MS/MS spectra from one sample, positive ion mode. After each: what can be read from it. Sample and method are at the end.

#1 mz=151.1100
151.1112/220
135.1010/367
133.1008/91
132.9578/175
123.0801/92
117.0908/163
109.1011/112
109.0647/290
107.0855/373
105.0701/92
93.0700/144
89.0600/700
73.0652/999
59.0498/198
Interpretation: The ion is C10H15O+. It comes off at 4.4 min.
Assigned peaks: 151.1112 precursor; 133.1008 C10H13+ (loss of H2O); 123.0801 C8H11O+ (loss of C2H4); 109.1011 C8H13+ (loss of C2H2O); 109.0647 C7H9O+ (loss of C3H6); 107.0855 C8H11+ (loss of C2H4O); 105.0701 C8H9+ (loss of C2H6O); 93.0700 C7H9+ (loss of C3H6O); 73.0652 C4H9O+ (loss of C6H6); 59.0498 C3H7O+ (loss of C7H8)

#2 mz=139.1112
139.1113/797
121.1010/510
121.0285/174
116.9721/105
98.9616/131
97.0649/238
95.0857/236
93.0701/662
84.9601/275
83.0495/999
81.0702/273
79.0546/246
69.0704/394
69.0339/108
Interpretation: The ion is C9H15O+. It comes off at 4.5 min.
Assigned peaks: 139.1113 precursor; 121.1010 C9H13+ (loss of H2O); 97.0649 C6H9O+ (loss of C3H6); 95.0857 C7H11+ (loss of C2H4O); 93.0701 C7H9+ (loss of C2H6O); 83.0495 C5H7O+ (loss of C4H8); 81.0702 C6H9+ (loss of C3H6O); 79.0546 C6H7+ (loss of C3H8O); 69.0704 C5H9+ (loss of C4H6O); 69.0339 C4H5O+ (loss of C5H10)

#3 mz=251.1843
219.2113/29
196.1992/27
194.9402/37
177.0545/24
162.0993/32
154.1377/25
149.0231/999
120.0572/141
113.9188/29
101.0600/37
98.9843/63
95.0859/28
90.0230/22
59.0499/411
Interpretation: Unknown. It comes off at 4.5 min.

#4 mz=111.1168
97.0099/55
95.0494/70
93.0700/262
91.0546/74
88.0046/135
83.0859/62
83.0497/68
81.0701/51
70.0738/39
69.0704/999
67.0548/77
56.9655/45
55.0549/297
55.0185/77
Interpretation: The ion is C8H15+. It comes off at 4.5 min.
Assigned peaks: 83.0859 C6H11+ (loss of C2H4); 81.0701 C6H9+ (loss of C2H6); 69.0704 C5H9+ (loss of C3H6); 67.0548 C5H7+ (loss of C3H8); 55.0549 C4H7+ (loss of C4H8)

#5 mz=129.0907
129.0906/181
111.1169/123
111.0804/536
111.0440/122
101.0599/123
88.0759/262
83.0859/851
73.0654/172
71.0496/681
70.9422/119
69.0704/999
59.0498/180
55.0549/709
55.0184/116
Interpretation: Likely formula C7H12O2 ([M+H]+, ion C7H13O2+). It comes off at 4.5 min.
Assigned peaks: 129.0906 precursor; 111.0804 C7H11O+ (loss of H2O); 101.0599 C5H9O2+ (loss of C2H4); 83.0859 C6H11+ (loss of CH2O2); 73.0654 C4H9O+ (loss of C3H4O); 71.0496 C4H7O+ (loss of C3H6O); 69.0704 C5H9+ (loss of C2H4O2); 59.0498 C3H7O+ (loss of C4H6O); 55.0549 C4H7+ (loss of C3H6O2); 55.0184 C3H3O+ (loss of C4H10O)

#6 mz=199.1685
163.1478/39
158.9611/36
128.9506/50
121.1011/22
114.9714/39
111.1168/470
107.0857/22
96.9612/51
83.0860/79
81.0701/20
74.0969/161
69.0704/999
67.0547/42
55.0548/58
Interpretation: Likely formula C12H22O2 ([M+H]+, ion C12H23O2+). It comes off at 4.6 min.
Assigned peaks: 111.1168 C8H15+ (loss of C4H8O2); 83.0860 C6H11+; 69.0704 C5H9+; 67.0547 C5H7+; 55.0548 C4H7+

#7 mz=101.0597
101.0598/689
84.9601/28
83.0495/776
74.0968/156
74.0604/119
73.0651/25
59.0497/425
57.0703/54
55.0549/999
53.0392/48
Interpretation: The ion is C5H9O2+. May be an in-source fragment. It comes off at 4.6 min.
Assigned peaks: 101.0598 precursor; 83.0495 C5H7O+ (loss of H2O); 59.0497 C3H7O+ (loss of C2H2O); 57.0703 C4H9+ (loss of CO2); 55.0549 C4H7+ (loss of CH2O2); 53.0392 C4H5+ (loss of CH4O2)

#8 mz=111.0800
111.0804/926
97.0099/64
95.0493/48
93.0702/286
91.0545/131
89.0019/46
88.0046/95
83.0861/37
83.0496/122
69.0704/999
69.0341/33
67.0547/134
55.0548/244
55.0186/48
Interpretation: The ion is C7H11O+. It comes off at 4.6 min.
Assigned peaks: 111.0804 precursor; 95.0493 C6H7O+ (loss of CH4); 93.0702 C7H9+ (loss of H2O); 83.0496 C5H7O+ (loss of C2H4); 69.0704 C5H9+ (loss of C2H2O); 67.0547 C5H7+ (loss of C2H4O); 55.0548 C4H7+ (loss of C3H4O); 55.0186 C3H3O+ (loss of C4H8)

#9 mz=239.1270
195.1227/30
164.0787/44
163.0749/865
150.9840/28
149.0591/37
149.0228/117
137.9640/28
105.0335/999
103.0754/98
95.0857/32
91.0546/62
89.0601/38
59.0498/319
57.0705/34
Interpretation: Likely formula C13H18O4 ([M+H]+, ion C13H19O4+). It comes off at 4.6 min.
Assigned peaks: 163.0749 C10H11O2+ (loss of C3H8O2); 105.0335 C7H5O+; 103.0754 C5H11O2+; 91.0546 C7H7+; 59.0498 C3H7O+
Ranked candidates for C13H18O4 [M+H]+: 2-[2-(2-methoxyethoxy)ethoxy]-1-phenylethanone, COCCOCCOCC(=O)c1ccccc1 (14%); 1-(2-hydroxypropoxy)propan-2-yl benzoate, CC(O)COCC(C)OC(=O)c1ccccc1 (9%); other (77%)

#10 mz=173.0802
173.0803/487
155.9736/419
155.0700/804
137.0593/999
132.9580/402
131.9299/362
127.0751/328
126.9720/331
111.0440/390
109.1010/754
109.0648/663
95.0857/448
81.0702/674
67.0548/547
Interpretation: The ion is C8H13O4+. It comes off at 4.6 min.
Assigned peaks: 173.0803 precursor; 155.0700 C8H11O3+ (loss of H2O); 137.0593 C8H9O2+ (loss of 2 H2O); 127.0751 C7H11O2+ (loss of CH2O2); 111.0440 C6H7O2+ (loss of C2H6O2); 109.0648 C7H9O+ (loss of CH2O2 + H2O); 95.0857 C7H11+ (loss of CH2O4); 81.0702 C6H9+ (loss of C2H4O4); 67.0548 C5H7+

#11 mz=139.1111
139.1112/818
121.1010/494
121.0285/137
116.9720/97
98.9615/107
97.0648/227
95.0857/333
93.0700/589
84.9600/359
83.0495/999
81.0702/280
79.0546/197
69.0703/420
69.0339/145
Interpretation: The ion is C9H15O+. It comes off at 4.6 min.
Assigned peaks: 139.1112 precursor; 121.1010 C9H13+ (loss of H2O); 97.0648 C6H9O+ (loss of C3H6); 95.0857 C7H11+ (loss of C2H4O); 93.0700 C7H9+ (loss of C2H6O); 83.0495 C5H7O+ (loss of C4H8); 81.0702 C6H9+ (loss of C3H6O); 79.0546 C6H7+ (loss of C3H8O); 69.0703 C5H9+ (loss of C4H6O); 69.0339 C4H5O+ (loss of C5H10)

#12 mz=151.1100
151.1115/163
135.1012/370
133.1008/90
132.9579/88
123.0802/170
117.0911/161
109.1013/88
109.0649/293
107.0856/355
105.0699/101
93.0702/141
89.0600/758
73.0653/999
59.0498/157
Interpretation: The ion is C10H15O+. It comes off at 4.6 min.
Assigned peaks: 151.1115 precursor; 133.1008 C10H13+ (loss of H2O); 123.0802 C8H11O+ (loss of C2H4); 109.1013 C8H13+ (loss of C2H2O); 109.0649 C7H9O+ (loss of C3H6); 107.0856 C8H11+ (loss of C2H4O); 105.0699 C8H9+ (loss of C2H6O); 93.0702 C7H9+ (loss of C3H6O); 73.0653 C4H9O+ (loss of C6H6); 59.0498 C3H7O+ (loss of C7H8)

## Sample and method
Organisms in the study include: Bacteria, Fungi
Instrument: Q Exactive Plus
Setting: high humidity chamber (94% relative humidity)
Material: building material coupon swab
Project: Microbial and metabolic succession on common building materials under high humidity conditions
Tags: metabolomics, built environment
MassIVE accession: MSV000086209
